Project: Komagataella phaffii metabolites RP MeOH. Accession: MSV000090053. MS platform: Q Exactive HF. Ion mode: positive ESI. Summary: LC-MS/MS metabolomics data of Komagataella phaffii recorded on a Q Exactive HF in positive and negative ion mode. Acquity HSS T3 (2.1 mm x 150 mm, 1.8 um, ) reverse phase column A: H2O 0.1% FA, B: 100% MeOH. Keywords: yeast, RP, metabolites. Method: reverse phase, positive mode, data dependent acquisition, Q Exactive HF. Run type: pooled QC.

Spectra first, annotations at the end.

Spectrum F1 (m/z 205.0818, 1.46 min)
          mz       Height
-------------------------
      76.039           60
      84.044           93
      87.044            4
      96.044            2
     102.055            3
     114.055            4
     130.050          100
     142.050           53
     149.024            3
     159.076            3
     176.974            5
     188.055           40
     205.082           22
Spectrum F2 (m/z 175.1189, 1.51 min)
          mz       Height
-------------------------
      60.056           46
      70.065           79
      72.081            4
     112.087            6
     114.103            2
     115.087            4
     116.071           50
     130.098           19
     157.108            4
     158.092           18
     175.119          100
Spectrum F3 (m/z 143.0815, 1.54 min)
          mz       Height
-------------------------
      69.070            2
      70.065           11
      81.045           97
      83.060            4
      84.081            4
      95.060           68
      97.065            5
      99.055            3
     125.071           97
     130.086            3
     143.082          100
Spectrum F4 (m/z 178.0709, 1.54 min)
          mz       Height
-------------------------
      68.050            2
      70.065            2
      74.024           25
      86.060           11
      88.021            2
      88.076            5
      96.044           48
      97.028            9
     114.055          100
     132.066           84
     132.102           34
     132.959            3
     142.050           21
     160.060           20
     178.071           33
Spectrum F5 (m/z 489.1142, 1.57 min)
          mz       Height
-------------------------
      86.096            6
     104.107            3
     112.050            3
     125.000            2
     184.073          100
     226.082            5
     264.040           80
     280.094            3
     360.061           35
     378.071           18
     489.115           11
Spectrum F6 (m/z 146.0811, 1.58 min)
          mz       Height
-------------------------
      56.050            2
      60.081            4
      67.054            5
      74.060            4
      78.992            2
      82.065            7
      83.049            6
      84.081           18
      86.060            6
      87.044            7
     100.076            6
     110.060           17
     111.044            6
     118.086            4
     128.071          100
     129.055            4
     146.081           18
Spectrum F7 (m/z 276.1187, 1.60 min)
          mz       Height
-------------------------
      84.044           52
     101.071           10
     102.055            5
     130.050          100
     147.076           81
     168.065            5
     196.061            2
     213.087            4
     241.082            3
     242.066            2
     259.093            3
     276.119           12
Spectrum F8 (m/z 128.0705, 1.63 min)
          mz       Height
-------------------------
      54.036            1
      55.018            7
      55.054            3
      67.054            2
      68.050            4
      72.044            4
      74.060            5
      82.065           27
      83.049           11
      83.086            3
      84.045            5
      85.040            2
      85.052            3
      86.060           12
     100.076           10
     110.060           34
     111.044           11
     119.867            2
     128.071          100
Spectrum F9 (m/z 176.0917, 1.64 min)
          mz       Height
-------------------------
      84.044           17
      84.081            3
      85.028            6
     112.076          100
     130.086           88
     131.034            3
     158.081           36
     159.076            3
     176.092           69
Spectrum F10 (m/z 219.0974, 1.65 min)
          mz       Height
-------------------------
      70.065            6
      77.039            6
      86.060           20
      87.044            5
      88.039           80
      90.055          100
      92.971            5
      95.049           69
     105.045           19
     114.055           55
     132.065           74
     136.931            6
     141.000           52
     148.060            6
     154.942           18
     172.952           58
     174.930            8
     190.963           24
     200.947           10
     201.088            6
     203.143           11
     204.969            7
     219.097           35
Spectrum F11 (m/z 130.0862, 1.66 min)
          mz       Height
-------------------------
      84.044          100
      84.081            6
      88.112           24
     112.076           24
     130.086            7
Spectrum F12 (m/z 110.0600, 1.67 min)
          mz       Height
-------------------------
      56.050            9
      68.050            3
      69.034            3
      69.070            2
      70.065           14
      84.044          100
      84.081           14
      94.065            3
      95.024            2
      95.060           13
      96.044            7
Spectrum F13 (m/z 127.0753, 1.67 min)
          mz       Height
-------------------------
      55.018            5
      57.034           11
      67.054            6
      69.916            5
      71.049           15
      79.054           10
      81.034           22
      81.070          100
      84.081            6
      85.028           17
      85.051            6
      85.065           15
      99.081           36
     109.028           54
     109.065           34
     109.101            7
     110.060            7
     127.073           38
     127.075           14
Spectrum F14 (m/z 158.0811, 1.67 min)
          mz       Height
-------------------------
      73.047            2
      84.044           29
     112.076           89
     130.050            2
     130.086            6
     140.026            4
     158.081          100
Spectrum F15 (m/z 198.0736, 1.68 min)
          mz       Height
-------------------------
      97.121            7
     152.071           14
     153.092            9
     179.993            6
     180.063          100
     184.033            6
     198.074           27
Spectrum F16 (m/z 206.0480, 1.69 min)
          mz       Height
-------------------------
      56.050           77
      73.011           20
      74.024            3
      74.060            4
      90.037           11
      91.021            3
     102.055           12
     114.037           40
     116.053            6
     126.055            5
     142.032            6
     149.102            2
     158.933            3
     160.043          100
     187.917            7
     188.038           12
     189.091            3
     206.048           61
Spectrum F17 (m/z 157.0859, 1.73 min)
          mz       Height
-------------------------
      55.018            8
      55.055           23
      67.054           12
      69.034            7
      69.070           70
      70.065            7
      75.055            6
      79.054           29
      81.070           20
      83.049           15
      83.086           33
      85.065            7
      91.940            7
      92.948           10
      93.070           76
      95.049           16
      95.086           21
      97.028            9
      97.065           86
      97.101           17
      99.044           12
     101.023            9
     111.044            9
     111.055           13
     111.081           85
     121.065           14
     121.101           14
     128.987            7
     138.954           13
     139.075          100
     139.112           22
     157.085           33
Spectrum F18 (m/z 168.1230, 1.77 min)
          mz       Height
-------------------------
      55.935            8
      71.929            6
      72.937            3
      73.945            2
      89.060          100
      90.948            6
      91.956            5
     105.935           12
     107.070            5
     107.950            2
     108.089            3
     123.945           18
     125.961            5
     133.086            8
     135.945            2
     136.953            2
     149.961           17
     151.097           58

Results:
F1 (205.0818): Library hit: Glutamylglycine; C7H12N2O5; [M+H]+; O=C(CCC(N)C(=O)O)NCC(=O)O.
Peak assignments: 76.039 = C2H6NO2+; 84.044 = C4H6NO+; 96.044 = C5H6NO+; 102.055 = C4H8NO2+ from *CCC(N)C(=O)O; 114.055 = C5H8NO2+ (C2H5NO3 lost); 130.050 = C5H8NO3+ (C2H5NO2 lost); 142.050 = C6H8NO3+ (CH5NO2 lost); 159.076 = C6H11N2O3+ (CH2O2 lost); 188.055 = C7H10NO5+ (NH3 lost); 205.082 = C7H13N2O5+ precursor
F2 (175.1189): [M+H]+ of Arginine (C6H14N4O2); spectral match. N=C(N)NCCCC(N)C(=O)O.
Peak assignments: 70.065 = C4H8N+; 72.081 = C4H10N+; 112.087 = C5H10N3+ (CH5NO2 lost); 114.103 = C5H12N3+ (CH3NO2 lost); 115.087 = C5H11N2O+ (CH4N2O lost); 116.071 = C5H10NO2+ from *CCCC(N)C(=O)O; 130.098 = C5H12N3O+ (CH3NO lost); 157.108 = C6H13N4O+ (H2O lost); 158.092 = C6H12N3O2+ (NH3 lost); 175.119 = C6H15N4O2+ precursor
F3 (143.0815): C6H11N2O2+; most likely C6H10N2O2 as [M+H]+. No structure assigned.
Peak assignments: 70.065 = C4H8N+ (C2H3NO2 lost); 81.045 = C4H5N2+ (C2H6O2 lost); 84.081 = C5H10N+ (CHNO2 lost); 95.060 = C5H7N2+ (CH4O2 lost); 125.071 = C6H9N2O+ (H2O lost); 143.082 = C6H11N2O2+ precursor
F4 (178.0709): Composition C6H12NO5+; not identified further. Likely class: Carboxylic acids and derivatives.
Peak assignments: 74.024 = C2H4NO2+; 86.060 = C4H8NO+ (C2H4O4 lost); 88.076 = C4H10NO+ (C2H2O4 lost); 96.044 = C5H6NO+ (CH6O4 lost); 97.028 = C5H5O2+ (CH7NO3 lost); 114.055 = C5H8NO2+ (CH2O2 + H2O lost); 132.066 = C5H10NO3+ (CH2O2 lost); 142.050 = C6H8NO3+ (2 H2O lost); 160.060 = C6H10NO4+ (H2O lost); 178.071 = C6H12NO5+ precursor
F5 (489.1142): Citicoline, C14H27N4O11P2, [M]+, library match (level 2). SMILES C[N+](C)(C)CCOP(=O)(O)OP(=O)(O)OCC1OC(n2ccc(N)nc2=O)C(O)C1O.
Peak assignments: 86.096 = C5H12N+; 104.107 = C5H14NO+ choline; 112.050 = C4H6N3O+ from *n1ccc(N)nc1=O; 125.000 = C2H6O4P+; 184.073 = C5H15NO4P+ phosphocholine head group; 226.082 = C9H12N3O4+ from *CC1OC(n2ccc(N)nc2=O)C(O)C1O; 280.094 = C10H19NO6P+; 360.061 = C10H20NO9P2+; 489.115 = C14H27N4O11P2+ precursor
F6 (146.0811): C6H12NO3+; most likely C6H11NO3 as [M+H]+. No structure assigned.
Peak assignments: 67.054 = C5H7+ (CH5NO3 lost); 82.065 = C5H8N+ (CH2O2 + H2O lost); 83.049 = C5H7O+ (CH5NO2 lost); 84.081 = C5H10N+ (CH2O3 lost); 86.060 = C4H8NO+ (C2H4O2 lost); 87.044 = C4H7O2+ (C2H5NO lost); 100.076 = C5H10NO+ (CH2O2 lost); 110.060 = C6H8NO+ (2 H2O lost); 111.044 = C6H7O2+ (H2O + NH3 lost); 128.071 = C6H10NO2+ (H2O lost); 129.055 = C6H9O3+ (NH3 lost); 146.081 = C6H12NO3+ precursor
F7 (276.1187): Composition C10H18N3O6+; not identified further.
Peak assignments: 84.044 = C4H6NO+; 101.071 = C4H9N2O+; 102.055 = C4H8NO2+; 130.050 = C5H8NO3+; 147.076 = C5H11N2O3+; 168.065 = C8H10NO3+; 213.087 = C9H13N2O4+ (CH5NO2 lost); 276.119 = C10H18N3O6+ precursor
F8 (128.0705): Composition C6H10NO2+; not identified further.
Peak assignments: 55.018 = C3H3O+ (C3H7NO lost); 55.054 = C4H7+ (C2H3NO2 lost); 67.054 = C5H7+ (CH3NO2 lost); 68.050 = C4H6N+ (C2H4O2 lost); 72.044 = C3H6NO+ (C3H4O lost); 74.060 = C3H8NO+ (C3H2O lost); 82.065 = C5H8N+ (CH2O2 lost); 83.049 = C5H7O+ (CH3NO lost); 84.045 = C4H6NO+ (C2H4O lost); 86.060 = C4H8NO+ (C2H2O lost); 100.076 = C5H10NO+ (CO lost); 110.060 = C6H8NO+ (H2O lost); 111.044 = C6H7O2+ (NH3 lost); 128.071 = C6H10NO2+ precursor
F9 (176.0917): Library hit: CCNC(CCC(=O)O)C(=O)O; C7H13NO4; [M+H]+.
Peak assignments: 84.044 = C4H6NO+ (C3H8O3 lost); 84.081 = C5H10N+ (C2H4O4 lost); 85.028 = C4H5O2+ (C3H9NO2 lost); 112.076 = C6H10NO+ (CH2O2 + H2O lost); 130.086 = C6H12NO2+ (CH2O2 lost); 131.034 = C5H7O4+ (C2H7N lost); 158.081 = C7H12NO3+ (H2O lost); 176.092 = C7H14NO4+ precursor
F10 (219.0974): C8H15N2O5+; most likely C8H14N2O5 as [M+H]+. No structure assigned.
Peak assignments: 70.065 = C4H8N+; 77.039 = C6H5+; 86.060 = C4H8NO+; 87.044 = C4H7O2+; 88.039 = C3H6NO2+; 90.055 = C3H8NO2+; 95.049 = C6H7O+; 105.045 = C6H5N2+; 114.055 = C5H8NO2+; 132.065 = C5H10NO3+ (C3H5NO2 lost); 148.060 = C5H10NO4+ (C3H5NO lost); 201.088 = C8H13N2O4+ (H2O lost); 219.097 = C8H15N2O5+ precursor
F11 (130.0862): Composition C6H12NO2+; not identified further.
Peak assignments: 84.044 = C4H6NO+ (C2H6O lost); 84.081 = C5H10N+ (CH2O2 lost); 112.076 = C6H10NO+ (H2O lost); 130.086 = C6H12NO2+ precursor
F12 (110.0600): Composition C6H8NO+; not identified further. Confidence 1.00.
Peak assignments: 56.050 = C3H6N+ (C3H2O lost); 84.044 = C4H6NO+ (C2H2 lost); 96.044 = C5H6NO+ (CH2 lost)
F13 (127.0753): Composition C7H11O2+; not identified further. Confidence 1.00.
Peak assignments: 55.018 = C3H3O+ (C4H8O lost); 57.034 = C3H5O+ (C4H6O lost); 67.054 = C5H7+ (C2H4O2 lost); 71.049 = C4H7O+ (C3H4O lost); 79.054 = C6H7+ (CH4O2 lost); 81.034 = C5H5O+ (C2H6O lost); 81.070 = C6H9+ (CH2O2 lost); 85.028 = C4H5O2+ (C3H6 lost); 85.065 = C5H9O+ (C2H2O lost); 99.081 = C6H11O+ (CO lost); 109.065 = C7H9O+ (H2O lost); 127.075 = C7H11O2+ precursor
F14 (158.0811): Composition C7H12NO3+; not identified further. Confidence 1.00.
Peak assignments: 84.044 = C4H6NO+ (C3H6O2 lost); 112.076 = C6H10NO+ (CH2O2 lost); 130.086 = C6H12NO2+ (CO lost); 158.081 = C7H12NO3+ precursor
F15 (198.0736): Composition C7H13NNaO4+; not identified further. This ion alone may not settle the call.
Peak assignments: 180.063 = C7H11NNaO3+ (H2O lost); 198.074 = C7H13NNaO4+ precursor
F16 (206.0480): C7H12NO4S+; most likely C7H11NO4S as [M+H]+. No structure assigned. Confidence 0.98.
Peak assignments: 56.050 = C3H6N+; 73.011 = C3H5S+; 90.037 = C3H8NS+; 102.055 = C4H8NO2+; 114.037 = C5H8NS+ (C2H4O4 lost); 116.053 = C5H10NS+ (C2H2O4 lost); 126.055 = C6H8NO2+ (CH4O2S lost); 142.032 = C6H8NOS+ (CH2O2 + H2O lost); 160.043 = C6H10NO2S+ (CH2O2 lost); 188.038 = C7H10NO3S+ (H2O lost); 206.048 = C7H12NO4S+ precursor
Ranked candidates for C7H11NO4S [M+H]+: CC1(C(=O)O)NC(C(=O)O)CCS1 (in silico): 16%; 1,4-thiazepane-3,5-dicarboxylic acid, O=C(O)C1CCSCC(C(=O)O)N1: 16%; 2-ethyl-1,3-thiazolidine-2,4-dicarboxylic acid, CCC1(C(=O)O)NC(C(=O)O)CS1: 4%; not listed: 64%
F17 (157.0859): Composition C8H13O3+; not identified further.
Peak assignments: 55.018 = C3H3O+; 55.055 = C4H7+; 67.054 = C5H7+ (C3H6O3 lost); 69.034 = C4H5O+ (C4H8O2 lost); 69.070 = C5H9+ (C3H4O3 lost); 79.054 = C6H7+ (C2H6O3 lost); 81.070 = C6H9+ (C2H4O3 lost); 83.049 = C5H7O+ (C3H6O2 lost); 83.086 = C6H11+ (C2H2O3 lost); 85.065 = C5H9O+ (C3H4O2 lost); 93.070 = C7H9+ (CH2O2 + H2O lost); 95.049 = C6H7O+ (C2H6O2 lost); 95.086 = C7H11+ (CH2O3 lost); 97.028 = C5H5O2+ (C3H8O lost); 97.065 = C6H9O+ (C2H4O2 lost); 99.044 = C5H7O2+ (C3H6O lost); 101.023 = C4H5O3+ (C4H8 lost); 111.044 = C6H7O2+ (C2H6O lost); 111.081 = C7H11O+ (CH2O2 lost); 121.065 = C8H9O+ (2 H2O lost); 139.075 = C8H11O2+ (H2O lost); 157.085 = C8H13O3+ precursor
F18 (168.1230): C6H18NO4+; most likely C6H14O4 as [M+NH4]+. No structure assigned. Likely class: Organooxygen compounds. Confidence 1.00.
Peak assignments: 89.060 = C4H9O2+ (C2H9NO2 lost); 107.070 = C4H11O3+ (C2H7NO lost); 133.086 = C6H13O3+ (H2O + NH3 lost); 151.097 = C6H15O4+ (NH3 lost)
Ranked candidates for C6H14O4 [M+NH4]+: Triethylene glycol, OCCOCCOCCO: 50%; not listed: 50%
